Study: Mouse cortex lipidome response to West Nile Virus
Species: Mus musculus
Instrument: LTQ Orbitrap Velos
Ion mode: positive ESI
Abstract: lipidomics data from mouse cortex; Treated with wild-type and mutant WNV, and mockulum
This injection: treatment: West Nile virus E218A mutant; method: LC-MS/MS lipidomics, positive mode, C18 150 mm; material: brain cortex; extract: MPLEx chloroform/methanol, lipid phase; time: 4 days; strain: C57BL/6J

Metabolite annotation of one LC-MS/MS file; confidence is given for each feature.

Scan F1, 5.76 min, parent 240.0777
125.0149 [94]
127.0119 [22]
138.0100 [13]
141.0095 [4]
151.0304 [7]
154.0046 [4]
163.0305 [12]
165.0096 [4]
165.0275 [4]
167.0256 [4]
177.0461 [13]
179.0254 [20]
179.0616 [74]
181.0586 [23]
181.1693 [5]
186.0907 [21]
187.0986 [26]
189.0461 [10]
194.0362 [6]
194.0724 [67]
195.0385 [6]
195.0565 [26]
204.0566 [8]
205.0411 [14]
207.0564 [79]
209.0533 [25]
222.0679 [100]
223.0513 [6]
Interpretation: Composition C12H15ClNO2+; not identified further. Estimated probability 1.00.
Peak formulas, by exact mass: 125.0149: C7H6Cl+ (C5H9NO2 lost); 138.0100: C7H5ClN+ (C5H10O2 lost); 151.0304: C9H8Cl+ (C3H7NO2 lost); 163.0305: C10H8Cl+ (C2H7NO2 lost); 177.0461: C11H10Cl+ (CH5NO2 lost); 179.0254: C10H8ClO+ (C2H7NO lost); 179.0616: C11H12Cl+ (CH3NO2 lost); 186.0907: C12H12NO+ (H3ClO lost); 187.0986: C12H13NO+•; 194.0362: C10H9ClNO+ (C2H6O lost); 194.0724: C11H13ClN+ (CH2O2 lost); 195.0565: C11H12ClO+ (CH3NO lost); 204.0566: C12H11ClN+ (2 H2O lost); 205.0411: C12H10ClO+ (H2O + NH3 lost); 222.0679: C12H13ClNO+ (H2O lost); 223.0513: C12H12ClO2+ (NH3 lost)

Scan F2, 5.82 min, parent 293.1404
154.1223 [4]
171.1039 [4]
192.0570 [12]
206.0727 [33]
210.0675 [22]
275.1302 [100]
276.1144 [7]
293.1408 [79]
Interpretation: C16H22ClN2O+; most likely C16H21ClN2O as [M+H]+. No structure assigned. Estimated probability 0.97.
Peak formulas, by exact mass: 192.0570: C11H11ClN+ (C5H11NO lost); 206.0727: C12H13ClN+ (C4H9NO lost); 210.0675: C11H13ClNO+ (C5H9N lost); 275.1302: C16H20ClN2+ (H2O lost); 276.1144: C16H19ClNO+ (NH3 lost); 293.1408: C16H22ClN2O+ precursor

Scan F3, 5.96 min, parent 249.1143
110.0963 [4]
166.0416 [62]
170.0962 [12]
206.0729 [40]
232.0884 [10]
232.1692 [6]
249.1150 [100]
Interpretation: Composition C14H18ClN2+; not identified further. Estimated probability 0.97.
Peak formulas, by exact mass: 110.0963: C7H12N+ (C7H6ClN lost); 166.0416: C9H9ClN+ (C5H9N lost); 170.0962: C12H12N+ (C2H6ClN lost); 206.0729: C12H13ClN+ (C2H5N lost); 232.0884: C14H15ClN+ (NH3 lost); 249.1150: C14H18ClN2+ precursor

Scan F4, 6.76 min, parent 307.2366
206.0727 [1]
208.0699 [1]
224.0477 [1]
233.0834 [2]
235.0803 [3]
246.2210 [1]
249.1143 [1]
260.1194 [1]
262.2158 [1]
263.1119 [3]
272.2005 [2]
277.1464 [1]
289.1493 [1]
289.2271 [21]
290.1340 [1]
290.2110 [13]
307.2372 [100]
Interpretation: Composition C18H31N2O2+; not identified further. Estimated probability 0.99.
Peak formulas, by exact mass: 246.2210: C17H28N+ (CH3NO2 lost); 262.2158: C17H28NO+ (CH3NO lost); 272.2005: C18H26NO+ (H2O + NH3 lost); 289.2271: C18H29N2O+ (H2O lost); 290.2110: C18H28NO2+ (NH3 lost); 307.2372: C18H31N2O2+ precursor

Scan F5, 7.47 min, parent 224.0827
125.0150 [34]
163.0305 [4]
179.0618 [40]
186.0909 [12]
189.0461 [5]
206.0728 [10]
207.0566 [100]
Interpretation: Composition C12H15ClNO+; not identified further. Class: Benzene and substituted derivatives. Estimated probability 1.00.
Peak formulas, by exact mass: 125.0150: C7H6Cl+ (C5H9NO lost); 179.0618: C11H12Cl+ (CH3NO lost); 189.0461: C12H10Cl+ (H2O + NH3 lost); 206.0728: C12H13ClN+ (H2O lost); 207.0566: C12H12ClO+ (NH3 lost)

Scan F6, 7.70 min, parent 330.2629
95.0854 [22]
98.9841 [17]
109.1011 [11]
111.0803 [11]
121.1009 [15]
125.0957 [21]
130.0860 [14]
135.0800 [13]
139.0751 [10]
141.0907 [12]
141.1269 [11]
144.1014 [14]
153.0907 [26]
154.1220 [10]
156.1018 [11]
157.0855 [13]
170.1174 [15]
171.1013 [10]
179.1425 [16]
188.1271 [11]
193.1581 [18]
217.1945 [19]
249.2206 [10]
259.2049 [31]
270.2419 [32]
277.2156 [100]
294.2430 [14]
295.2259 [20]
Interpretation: Composition C18H36NO4+; not identified further. Estimated probability 1.00.
Peak formulas, by exact mass: 95.0854: C7H11+; 109.1011: C8H13+; 111.0803: C7H11O+; 121.1009: C9H13+; 125.0957: C8H13O+; 135.0800: C9H11O+ (C9H25NO3 lost); 139.0751: C8H11O2+ (C10H25NO2 lost); 141.0907: C8H13O2+ (C10H23NO2 lost); 141.1269: C9H17O+ (C9H19NO3 lost); 153.0907: C9H13O2+ (C9H23NO2 lost); 154.1220: C9H16NO+ (C9H20O3 lost); 156.1018: C8H14NO2+ (C10H22O2 lost); 157.0855: C8H13O3+ (C10H23NO lost); 170.1174: C9H16NO2+ (C9H20O2 lost); 171.1013: C9H15O3+ (C9H21NO lost); 179.1425: C12H19O+ (C6H17NO3 lost); 188.1271: C9H18NO3+ (C9H18O lost); 217.1945: C16H25+ (C2H11NO4 lost); 249.2206: C17H29O+ (CH7NO3 lost); 259.2049: C18H27O+ (H9NO3 lost); 270.2419: C16H32NO2+ (C2H4O2 lost); 277.2156: C18H29O2+ (2 H2O + NH3 lost); 294.2430: C18H32NO2+ (2 H2O lost); 295.2259: C18H31O3+ (H2O + NH3 lost)

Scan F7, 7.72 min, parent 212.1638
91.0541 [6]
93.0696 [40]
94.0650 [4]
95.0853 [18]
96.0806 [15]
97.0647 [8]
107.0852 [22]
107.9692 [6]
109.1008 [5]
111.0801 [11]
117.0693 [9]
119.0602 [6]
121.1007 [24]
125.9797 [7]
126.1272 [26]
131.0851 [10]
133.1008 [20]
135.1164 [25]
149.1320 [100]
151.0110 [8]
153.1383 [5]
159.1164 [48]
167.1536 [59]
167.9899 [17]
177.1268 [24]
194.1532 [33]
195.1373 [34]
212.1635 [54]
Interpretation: Composition C12H22NO2+; not identified further. Estimated probability 0.98.
Peak formulas, by exact mass: 91.0541: C7H7+ (C5H15NO2 lost); 93.0696: C7H9+ (C5H13NO2 lost); 94.0650: C6H8N+ (C6H14O2 lost); 95.0853: C7H11+ (C5H11NO2 lost); 96.0806: C6H10N+ (C6H12O2 lost); 97.0647: C6H9O+ (C6H13NO lost); 107.0852: C8H11+ (C4H11NO2 lost); 109.1008: C8H13+ (C4H9NO2 lost); 111.0801: C7H11O+ (C5H11NO lost); 117.0693: C9H9+ (C3H13NO2 lost); 121.1007: C9H13+ (C3H9NO2 lost); 126.1272: C8H16N+ (C4H6O2 lost); 131.0851: C10H11+ (C2H11NO2 lost); 133.1008: C10H13+ (C2H9NO2 lost); 135.1164: C10H15+ (C2H7NO2 lost); 149.1320: C11H17+ (CH5NO2 lost); 159.1164: C12H15+ (2 H2O + NH3 lost); 177.1268: C12H17O+ (H2O + NH3 lost); 194.1532: C12H20NO+ (H2O lost); 195.1373: C12H19O2+ (NH3 lost); 212.1635: C12H22NO2+ precursor

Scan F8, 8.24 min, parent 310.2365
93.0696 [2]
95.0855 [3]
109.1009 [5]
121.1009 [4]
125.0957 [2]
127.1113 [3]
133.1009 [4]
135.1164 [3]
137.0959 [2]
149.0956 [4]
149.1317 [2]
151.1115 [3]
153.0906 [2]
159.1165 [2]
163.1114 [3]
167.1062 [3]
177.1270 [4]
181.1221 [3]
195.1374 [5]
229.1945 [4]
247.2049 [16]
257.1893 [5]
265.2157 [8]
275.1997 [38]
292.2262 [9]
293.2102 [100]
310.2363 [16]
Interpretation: Composition C18H32NO3+; not identified further. Estimated probability 1.00.
Peak formulas, by exact mass: 109.1009: C8H13+; 121.1009: C9H13+ (C9H19NO3 lost); 195.1374: C12H19O2+ (C6H13NO lost); 247.2049: C17H27O+ (CH5NO2 lost); 257.1893: C18H25O+ (2 H2O + NH3 lost); 265.2157: C17H29O2+ (CH3NO lost); 275.1997: C18H27O2+ (H2O + NH3 lost); 292.2262: C18H30NO2+ (H2O lost); 293.2102: C18H29O3+ (NH3 lost); 310.2363: C18H32NO3+ precursor

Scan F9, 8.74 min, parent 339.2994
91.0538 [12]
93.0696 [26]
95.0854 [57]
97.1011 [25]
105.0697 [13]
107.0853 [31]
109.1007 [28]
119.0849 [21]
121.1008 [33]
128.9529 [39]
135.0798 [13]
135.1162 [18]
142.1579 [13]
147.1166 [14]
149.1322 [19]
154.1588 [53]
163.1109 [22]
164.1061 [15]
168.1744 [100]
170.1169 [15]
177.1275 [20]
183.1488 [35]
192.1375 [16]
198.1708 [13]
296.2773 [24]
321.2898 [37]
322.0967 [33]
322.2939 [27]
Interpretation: Tentative composition C20H39N2O2+. Estimated probability 0.53.
Peak formulas, by exact mass: 91.0538: C7H7+; 93.0696: C7H9+; 95.0854: C7H11+; 97.1011: C7H13+; 105.0697: C8H9+; 107.0853: C8H11+; 109.1007: C8H13+; 119.0849: C9H11+; 121.1008: C9H13+; 135.0798: C9H11O+; 135.1162: C10H15+; 142.1579: C9H20N+ (C11H19NO2 lost); 147.1166: C11H15+ (C9H24N2O2 lost); 149.1322: C11H17+ (C9H22N2O2 lost); 154.1588: C10H20N+ (C10H19NO2 lost); 163.1109: C11H15O+ (C9H24N2O lost); 164.1061: C10H14NO+ (C10H25NO lost); 168.1744: C11H22N+ (C9H17NO2 lost); 170.1169: C9H16NO2+ (C11H23N lost); 177.1275: C12H17O+ (C8H22N2O lost); 183.1488: C10H19N2O+ (C10H20O lost); 321.2898: C20H37N2O+ (H2O lost)

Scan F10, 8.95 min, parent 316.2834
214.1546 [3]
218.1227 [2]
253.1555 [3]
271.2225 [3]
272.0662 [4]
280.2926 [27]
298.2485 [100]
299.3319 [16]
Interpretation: Composition C18H38NO3+; not identified further. Estimated probability 0.92.

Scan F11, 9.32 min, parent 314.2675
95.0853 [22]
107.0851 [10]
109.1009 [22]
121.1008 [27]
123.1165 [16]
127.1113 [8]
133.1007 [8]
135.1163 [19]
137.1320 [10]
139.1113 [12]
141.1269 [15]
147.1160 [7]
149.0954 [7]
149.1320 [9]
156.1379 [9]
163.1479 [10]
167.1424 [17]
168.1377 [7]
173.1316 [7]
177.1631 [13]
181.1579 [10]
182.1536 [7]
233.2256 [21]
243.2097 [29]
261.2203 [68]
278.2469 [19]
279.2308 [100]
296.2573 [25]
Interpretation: Level 3: related to FA 18:2;O, with +H3N (+17.0265 Da). That gives C18H36NO3+. The scaffold is a hypothesis.
Peak formulas, by exact mass: 95.0853: C7H11+; 107.0851: C8H11+; 109.1009: C8H13+; 121.1008: C9H13+ (C9H23NO3 lost); 123.1165: C9H15+ (C9H21NO3 lost); 127.1113: C8H15O+ (C10H21NO2 lost); 133.1007: C10H13+ (C8H23NO3 lost); 135.1163: C10H15+ (C8H21NO3 lost); 137.1320: C10H17+ (C8H19NO3 lost); 139.1113: C9H15O+ (C9H21NO2 lost); 147.1160: C11H15+ (C7H21NO3 lost); 149.1320: C11H17+ (C7H19NO3 lost); 156.1379: C9H18NO+ (C9H18O2 lost); 163.1479: C12H19+ (C6H17NO3 lost); 167.1424: C11H19O+ (C7H17NO2 lost); 168.1377: C10H18NO+ (C8H18O2 lost); 181.1579: C12H21O+ (C6H15NO2 lost); 182.1536: C11H20NO+ (C7H16O2 lost); 233.2256: C17H29+ (CH7NO3 lost); 243.2097: C18H27+ (H9NO3 lost); 261.2203: C18H29O+ (2 H2O + NH3 lost); 278.2469: C18H32NO+ (2 H2O lost); 279.2308: C18H31O2+ (H2O + NH3 lost); 296.2573: C18H34NO2+ (H2O lost)

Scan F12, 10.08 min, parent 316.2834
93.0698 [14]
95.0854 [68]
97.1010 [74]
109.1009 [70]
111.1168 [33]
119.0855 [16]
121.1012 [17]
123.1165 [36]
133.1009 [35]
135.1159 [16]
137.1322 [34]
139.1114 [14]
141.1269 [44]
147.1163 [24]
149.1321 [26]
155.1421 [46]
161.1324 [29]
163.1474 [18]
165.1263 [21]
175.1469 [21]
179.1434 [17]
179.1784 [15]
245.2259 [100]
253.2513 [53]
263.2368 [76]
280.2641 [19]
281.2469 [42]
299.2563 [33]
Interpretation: Composition C18H38NO3+; not identified further. Estimated probability 1.00.
Peak formulas, by exact mass: 93.0698: C7H9+; 95.0854: C7H11+; 97.1010: C7H13+; 109.1009: C8H13+; 111.1168: C8H15+; 119.0855: C9H11+ (C9H27NO3 lost); 121.1012: C9H13+ (C9H25NO3 lost); 123.1165: C9H15+ (C9H23NO3 lost); 133.1009: C10H13+ (C8H25NO3 lost); 135.1159: C10H15+ (C8H23NO3 lost); 137.1322: C10H17+ (C8H21NO3 lost); 139.1114: C9H15O+ (C9H23NO2 lost); 141.1269: C9H17O+ (C9H21NO2 lost); 147.1163: C11H15+ (C7H23NO3 lost); 149.1321: C11H17+ (C7H21NO3 lost); 155.1421: C10H19O+ (C8H19NO2 lost); 161.1324: C12H17+ (C6H21NO3 lost); 163.1474: C12H19+ (C6H19NO3 lost); 165.1263: C11H17O+ (C7H21NO2 lost); 245.2259: C18H29+ (H9NO3 lost); 253.2513: C17H33O+ (CH5NO2 lost); 263.2368: C18H31O+ (2 H2O + NH3 lost); 280.2641: C18H34NO+ (2 H2O lost); 281.2469: C18H33O2+ (H2O + NH3 lost); 299.2563: C18H35O3+ (NH3 lost)

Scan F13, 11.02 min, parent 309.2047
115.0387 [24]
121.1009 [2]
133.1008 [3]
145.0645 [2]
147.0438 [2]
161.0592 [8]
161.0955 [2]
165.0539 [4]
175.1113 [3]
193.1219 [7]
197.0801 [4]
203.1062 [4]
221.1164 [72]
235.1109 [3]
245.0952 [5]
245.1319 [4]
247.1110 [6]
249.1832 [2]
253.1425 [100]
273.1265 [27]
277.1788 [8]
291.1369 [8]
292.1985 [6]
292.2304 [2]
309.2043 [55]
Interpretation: C18H29O4+; most likely C18H28O4 as [M+H]+. No structure assigned. Estimated probability 0.92.
Peak formulas, by exact mass: 115.0387: C5H7O3+ (C13H22O lost); 161.0592: C10H9O2+ (C8H20O2 lost); 193.1219: C12H17O2+ (C6H12O2 lost); 221.1164: C13H17O3+ (C5H12O lost); 253.1425: C14H21O4+ (C4H8 lost); 277.1788: C17H25O3+ (CH4O lost); 309.2043: C18H29O4+ precursor

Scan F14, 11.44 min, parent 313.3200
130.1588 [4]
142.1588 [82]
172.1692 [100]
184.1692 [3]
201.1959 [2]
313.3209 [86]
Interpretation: C19H41N2O+; most likely C19H40N2O as [M+H]+. No structure assigned. Class: Carboxylic acids and derivatives. Estimated probability 1.00.
Possible structures for C19H40N2O [M+H]+ (probability): CCCCCCCCNCCC(=O)NCCCCCCCC (in silico) 10%; other 90%
Peak formulas, by exact mass: 142.1588: C9H20N+ (C10H21NO lost); 172.1692: C10H22NO+ (C9H19N lost); 313.3209: C19H41N2O+ precursor

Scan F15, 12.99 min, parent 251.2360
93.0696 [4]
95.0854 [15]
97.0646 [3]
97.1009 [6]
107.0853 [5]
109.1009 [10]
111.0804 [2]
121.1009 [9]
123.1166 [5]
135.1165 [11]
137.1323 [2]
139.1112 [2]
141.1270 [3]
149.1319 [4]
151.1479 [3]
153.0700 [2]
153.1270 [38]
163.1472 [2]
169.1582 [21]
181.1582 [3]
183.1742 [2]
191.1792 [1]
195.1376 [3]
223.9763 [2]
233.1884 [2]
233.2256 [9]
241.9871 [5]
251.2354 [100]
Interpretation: Composition C17H31O+; not identified further. Estimated probability 1.00.
Peak formulas, by exact mass: 93.0696: C7H9+ (C10H22O lost); 95.0854: C7H11+ (C10H20O lost); 97.0646: C6H9O+ (C11H22 lost); 97.1009: C7H13+ (C10H18O lost); 107.0853: C8H11+ (C9H20O lost); 109.1009: C8H13+ (C9H18O lost); 111.0804: C7H11O+ (C10H20 lost); 121.1009: C9H13+ (C8H18O lost); 123.1166: C9H15+ (C8H16O lost); 135.1165: C10H15+ (C7H16O lost); 137.1323: C10H17+ (C7H14O lost); 139.1112: C9H15O+ (C8H16 lost); 141.1270: C9H17O+ (C8H14 lost); 149.1319: C11H17+ (C6H14O lost); 151.1479: C11H19+ (C6H12O lost); 153.1270: C10H17O+ (C7H14 lost); 163.1472: C12H19+ (C5H12O lost); 169.1582: C11H21O+ (C6H10 lost); 181.1582: C12H21O+ (C5H10 lost); 183.1742: C12H23O+ (C5H8 lost); 233.2256: C17H29+ (H2O lost); 251.2354: C17H31O+ precursor

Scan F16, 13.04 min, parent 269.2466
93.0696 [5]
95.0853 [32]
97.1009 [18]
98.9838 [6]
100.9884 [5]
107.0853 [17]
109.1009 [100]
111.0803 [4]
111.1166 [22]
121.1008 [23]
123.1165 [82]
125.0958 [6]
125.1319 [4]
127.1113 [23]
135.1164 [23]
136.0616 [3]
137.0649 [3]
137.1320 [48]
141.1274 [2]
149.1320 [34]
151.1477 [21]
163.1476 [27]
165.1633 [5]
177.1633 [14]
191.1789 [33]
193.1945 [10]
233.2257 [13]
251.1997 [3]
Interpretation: Composition C17H33O2+; not identified further. Estimated probability 1.00.
Peak formulas, by exact mass: 93.0696: C7H9+ (C10H24O2 lost); 95.0853: C7H11+ (C10H22O2 lost); 97.1009: C7H13+ (C10H20O2 lost); 107.0853: C8H11+ (C9H22O2 lost); 109.1009: C8H13+ (C9H20O2 lost); 111.1166: C8H15+ (C9H18O2 lost); 121.1008: C9H13+ (C8H20O2 lost); 123.1165: C9H15+ (C8H18O2 lost); 125.0958: C8H13O+ (C9H20O lost); 125.1319: C9H17+ (C8H16O2 lost); 127.1113: C8H15O+ (C9H18O lost); 135.1164: C10H15+ (C7H18O2 lost); 137.1320: C10H17+ (C7H16O2 lost); 151.1477: C11H19+ (C6H14O2 lost); 165.1633: C12H21+ (C5H12O2 lost); 191.1789: C14H23+ (C3H10O2 lost); 193.1945: C14H25+ (C3H8O2 lost); 233.2257: C17H29+ (2 H2O lost)

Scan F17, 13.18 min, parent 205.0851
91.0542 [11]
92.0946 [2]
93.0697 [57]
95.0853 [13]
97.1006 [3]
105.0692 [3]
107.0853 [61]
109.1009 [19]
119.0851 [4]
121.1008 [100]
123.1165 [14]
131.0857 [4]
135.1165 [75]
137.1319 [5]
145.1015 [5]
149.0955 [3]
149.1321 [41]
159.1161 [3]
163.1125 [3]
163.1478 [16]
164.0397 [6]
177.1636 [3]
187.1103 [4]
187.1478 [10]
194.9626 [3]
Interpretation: Composition C12H13O3+; not identified further. Estimated probability 0.97.
Peak formulas, by exact mass: 91.0542: C7H7+ (C5H6O3 lost); 93.0697: C7H9+ (C5H4O3 lost); 107.0853: C8H11+ (C4H2O3 lost); 121.1008: C9H13+ (C3O3 lost); 131.0857: C10H11+ (C2H2O3 lost)

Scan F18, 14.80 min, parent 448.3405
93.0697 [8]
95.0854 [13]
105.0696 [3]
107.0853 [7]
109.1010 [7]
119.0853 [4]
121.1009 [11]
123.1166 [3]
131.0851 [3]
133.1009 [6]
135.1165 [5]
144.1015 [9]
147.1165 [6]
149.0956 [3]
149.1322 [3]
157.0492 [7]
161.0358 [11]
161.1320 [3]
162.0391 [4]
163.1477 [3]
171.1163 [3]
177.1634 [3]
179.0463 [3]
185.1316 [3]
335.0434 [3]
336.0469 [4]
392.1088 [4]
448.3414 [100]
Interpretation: Composition C27H46NO4+; not identified further. Estimated probability 1.00.
Peak formulas, by exact mass: 93.0697: C7H9+; 95.0854: C7H11+; 105.0696: C8H9+; 107.0853: C8H11+; 109.1010: C8H13+; 119.0853: C9H11+; 121.1009: C9H13+; 123.1166: C9H15+; 131.0851: C10H11+; 133.1009: C10H13+; 135.1165: C10H15+; 144.1015: C7H14NO2+; 147.1165: C11H15+; 149.0956: C10H13O+; 149.1322: C11H17+; 157.0492: C7H9O4+; 161.1320: C12H17+; 163.1477: C12H19+; 171.1163: C13H15+; 177.1634: C13H21+; 185.1316: C14H17+; 448.3414: C27H46NO4+ precursor

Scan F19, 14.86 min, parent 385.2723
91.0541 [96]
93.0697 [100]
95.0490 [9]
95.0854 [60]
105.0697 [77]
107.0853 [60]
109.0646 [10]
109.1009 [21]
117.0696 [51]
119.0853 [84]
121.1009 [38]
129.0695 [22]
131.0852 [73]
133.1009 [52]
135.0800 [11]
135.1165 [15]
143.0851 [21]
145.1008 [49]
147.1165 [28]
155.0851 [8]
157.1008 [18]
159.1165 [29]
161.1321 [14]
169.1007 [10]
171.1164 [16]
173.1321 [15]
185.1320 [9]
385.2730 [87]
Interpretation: Composition C25H37O3+; not identified further. Estimated probability 1.00.
Peak formulas, by exact mass: 91.0541: C7H7+; 93.0697: C7H9+; 95.0490: C6H7O+; 95.0854: C7H11+; 105.0697: C8H9+; 107.0853: C8H11+; 109.0646: C7H9O+; 109.1009: C8H13+; 117.0696: C9H9+; 119.0853: C9H11+; 121.1009: C9H13+; 129.0695: C10H9+; 131.0852: C10H11+; 133.1009: C10H13+; 135.0800: C9H11O+; 135.1165: C10H15+; 143.0851: C11H11+; 145.1008: C11H13+; 147.1165: C11H15+; 155.0851: C12H11+; 157.1008: C12H13+; 159.1165: C12H15+; 161.1321: C12H17+; 169.1007: C13H13+; 171.1164: C13H15+; 173.1321: C13H17+; 185.1320: C14H17+; 385.2730: C25H37O3+ precursor

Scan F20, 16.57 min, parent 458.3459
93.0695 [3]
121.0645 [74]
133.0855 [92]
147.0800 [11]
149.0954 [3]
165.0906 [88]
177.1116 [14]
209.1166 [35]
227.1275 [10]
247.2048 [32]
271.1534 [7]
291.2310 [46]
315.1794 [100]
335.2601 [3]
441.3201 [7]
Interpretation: C25H48NO6+; most likely C25H44O6 as [M+NH4]+. No structure assigned. Class: Benzene and substituted derivatives. Estimated probability 1.00.
Possible structures for C25H44O6 [M+NH4]+ (probability): CCCCCCC(C)(C)c1ccc(OCCOCCOCCOCCOCCO)cc1 43%; CCCCCCCCCc1ccc(OCCOCCOCCOCCOCCO)cc1 11%; CCCCCC(C)(CC)c1ccc(OCCOCCOCCOCCOCCO)cc1 4%; CCC(C)CCC(CC)c1ccc(OCCOCCOCCOCCOCCO)cc1 4%; other 38%
Peak formulas, by exact mass: 121.0645: C8H9O+; 147.0800: C10H11O+; 165.0906: C10H13O2+; 209.1166: C12H17O3+; 227.1275: C12H19O4+; 247.2048: C17H27O+; 271.1534: C14H23O5+ (C11H25NO lost); 315.1794: C16H27O6+ (C9H21N lost); 441.3201: C25H45O6+ (NH3 lost)

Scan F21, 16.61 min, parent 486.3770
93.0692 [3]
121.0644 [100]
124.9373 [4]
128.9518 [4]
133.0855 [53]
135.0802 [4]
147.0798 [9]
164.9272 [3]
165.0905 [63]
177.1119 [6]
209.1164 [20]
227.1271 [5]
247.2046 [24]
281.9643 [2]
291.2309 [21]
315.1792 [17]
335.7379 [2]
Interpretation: C27H52NO6+; most likely C27H48O6 as [M+NH4]+. No structure assigned. Estimated probability 0.94.
Peak formulas, by exact mass: 121.0644: C8H9O+; 135.0802: C9H11O+; 147.0798: C10H11O+; 165.0905: C10H13O2+; 209.1164: C12H17O3+; 227.1271: C12H19O4+; 247.2046: C17H27O+; 315.1792: C16H27O6+ (C11H25N lost)

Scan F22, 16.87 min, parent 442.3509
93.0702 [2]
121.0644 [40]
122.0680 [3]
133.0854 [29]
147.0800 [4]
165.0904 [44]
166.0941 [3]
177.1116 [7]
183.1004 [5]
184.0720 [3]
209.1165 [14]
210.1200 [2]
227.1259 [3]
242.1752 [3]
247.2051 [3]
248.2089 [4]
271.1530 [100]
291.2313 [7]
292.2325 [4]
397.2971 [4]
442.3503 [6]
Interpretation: C25H48NO5+; most likely C25H44O5 as [M+NH4]+. No structure assigned. Estimated probability 0.93.
Peak formulas, by exact mass: 121.0644: C8H9O+; 165.0904: C10H13O2+; 183.1004: C10H15O3+; 209.1165: C12H17O3+; 271.1530: C14H23O5+ (C11H25N lost); 442.3503: C25H48NO5+ precursor
